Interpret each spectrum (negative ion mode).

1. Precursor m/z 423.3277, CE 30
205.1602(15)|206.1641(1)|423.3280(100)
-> C29H43O2-; most likely C29H44O2 as [M-H]-. No structure assigned. Retention time: 7.2 min.
Candidates for C29H44O2 [M-H]-, with the chance of each: 21% CC(C)(C)c1cc(Cc2cc(C(C)(C)C)cc(C(C)(C)C)c2O)c(O)c(C(C)(C)C)c1; 8% Antioxidant 702, CC(C)(C)c1cc(Cc2cc(C(C)(C)C)c(O)c(C(C)(C)C)c2)cc(C(C)(C)C)c1O; 8% CC(C)(C)CC(C)(C)c1ccc(O)c(Cc2cc(C(C)(C)CC(C)(C)C)ccc2O)c1; 4% CC(C)(C)c1cc(O)c(Cc2c(O)cc(C(C)(C)C)cc2C(C)(C)C)c(C(C)(C)C)c1; 59% not listed

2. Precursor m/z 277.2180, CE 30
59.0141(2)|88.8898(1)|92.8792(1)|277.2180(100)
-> Composition C18H29O2-; not identified further. May be an in-source fragment. Retention time: 7.2 min.

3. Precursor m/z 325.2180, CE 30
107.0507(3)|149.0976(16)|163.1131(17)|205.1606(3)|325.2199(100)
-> Assigned ions: 163.1131 C11H15O-, 149.0976 C10H13O-. C22H29O2-; most likely C22H30O2 as [M-H]-. No structure assigned. Retention time: 7.2 min.
Candidates for C22H30O2 [M-H]-, with the chance of each: 15% Cc1cc(Cc2cc(C)cc(C(C)(C)C)c2O)c(O)c(C(C)C)c1; 6% 2,4-ditert-butyl-6-[(2-hydroxy-5-methylphenyl)methyl]phenol, Cc1ccc(O)c(Cc2cc(C(C)(C)C)cc(C(C)(C)C)c2O)c1; 3% 2,6-ditert-butyl-4-[(2-hydroxy-5-methylphenyl)methyl]phenol, Cc1ccc(O)c(Cc2cc(C(C)(C)C)c(O)c(C(C)(C)C)c2)c1; 76% not listed

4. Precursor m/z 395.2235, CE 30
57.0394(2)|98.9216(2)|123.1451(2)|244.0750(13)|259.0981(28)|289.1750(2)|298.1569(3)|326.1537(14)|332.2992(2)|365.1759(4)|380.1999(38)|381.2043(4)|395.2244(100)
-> Fragments: 365.1759 C23H25O4-, 259.0981 C15H15O4-. Best ion formula, uncertain: C25H31O4-. Retention time: 7.2 min.

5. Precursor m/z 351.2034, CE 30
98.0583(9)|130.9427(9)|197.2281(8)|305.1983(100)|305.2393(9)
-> Composition C16H31O8-; not identified further. Retention time: 7.3 min.

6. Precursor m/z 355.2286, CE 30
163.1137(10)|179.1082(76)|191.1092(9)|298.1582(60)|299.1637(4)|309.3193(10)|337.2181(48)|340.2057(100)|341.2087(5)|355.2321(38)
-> Fragment formulas: 337.2181 C23H29O2-, 191.1092 C12H15O2-, 179.1082 C11H15O2-, 163.1137 C11H15O-. C23H31O3-; most likely C23H32O3 as [M-H]-. No structure assigned. Retention time: 7.3 min.

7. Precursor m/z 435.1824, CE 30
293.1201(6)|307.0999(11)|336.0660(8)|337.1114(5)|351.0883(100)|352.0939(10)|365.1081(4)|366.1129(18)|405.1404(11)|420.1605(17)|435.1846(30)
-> Assigned ions: 351.0883 C20H15O6-, 293.1201 C19H17O3-. C26H27O6-; most likely C26H28O6 as [M-H]-. No structure assigned. Retention time: 7.3 min.
Candidates for C26H28O6 [M-H]-, with the chance of each: 18% 3-Methoxyterprenin, COc1cc(-c2c(OC)cc(-c3ccc(O)cc3)c(OC)c2O)ccc1OCC=C(C)C; 11% COc1cc(-c2ccc(O)cc2)c(OC)c(O)c1-c1cc(C)c(OCC=C(C)C)c(O)c1; 10% CCOc1c(-c2ccc(O)cc2)cc(OC)c(-c2ccc(OCC=C(C)C)c(O)c2)c1O; 9% COc1cc(-c2ccc(O)cc2)c(OC)c(OC)c1-c1ccc(OCC=C(C)C)c(O)c1; 8% COc1cc(-c2ccc(O)cc2)c(OC)c(CO)c1-c1ccc(OCC=C(C)C)c(O)c1; 44% not listed

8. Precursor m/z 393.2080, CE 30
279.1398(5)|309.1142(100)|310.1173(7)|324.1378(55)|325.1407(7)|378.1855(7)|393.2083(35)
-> Assigned ions: 309.1142 C19H17O4-, 279.1398 C19H19O2-. C25H29O4-; most likely C25H30O4 as [M-H]-. No structure assigned. Retention time: 7.3 min.

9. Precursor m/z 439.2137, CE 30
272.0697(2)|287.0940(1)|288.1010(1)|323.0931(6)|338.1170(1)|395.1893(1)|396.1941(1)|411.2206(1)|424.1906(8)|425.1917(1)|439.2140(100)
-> Composition C26H31O6-; not identified further. Retention time: 7.3 min.

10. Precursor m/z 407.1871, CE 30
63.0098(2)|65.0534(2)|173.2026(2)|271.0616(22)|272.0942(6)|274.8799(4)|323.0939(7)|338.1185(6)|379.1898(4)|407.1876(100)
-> Main product ions: 323.0939 C19H15O5-, 271.0616 C15H11O5-, 63.0098 CH3O3-. C25H27O5-; most likely C25H28O5 as [M-H]-. No structure assigned. Retention time: 7.4 min.

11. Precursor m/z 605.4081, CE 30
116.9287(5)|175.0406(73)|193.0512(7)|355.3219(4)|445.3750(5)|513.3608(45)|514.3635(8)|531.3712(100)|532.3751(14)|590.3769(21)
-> Peaks explained: 531.3712 C32H51O6-, 513.3608 C32H49O5-, 355.3219 C22H43O3-, 193.0512 C10H9O4-, 175.0406 C10H7O3-. Composition C35H57O8-; not identified further. Retention time: 7.4 min.

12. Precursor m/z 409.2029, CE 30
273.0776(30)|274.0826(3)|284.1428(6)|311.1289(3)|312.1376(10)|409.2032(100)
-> Fragment formulas: 311.1289 C19H19O4-, 273.0776 C15H13O5-. Composition C25H29O5-; not identified further. Retention time: 7.4 min.

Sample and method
Organism: Chryseobacterium timonianum
Instrument: Thermo Orbitrap Exploris 120
Study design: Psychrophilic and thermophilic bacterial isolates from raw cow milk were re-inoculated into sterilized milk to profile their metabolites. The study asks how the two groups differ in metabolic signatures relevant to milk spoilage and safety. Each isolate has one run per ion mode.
Strain: isolate C5
Group: psychrophile
Treatment: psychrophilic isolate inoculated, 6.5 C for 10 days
Method: negative ion mode
Material: sterilized milk culture
Title: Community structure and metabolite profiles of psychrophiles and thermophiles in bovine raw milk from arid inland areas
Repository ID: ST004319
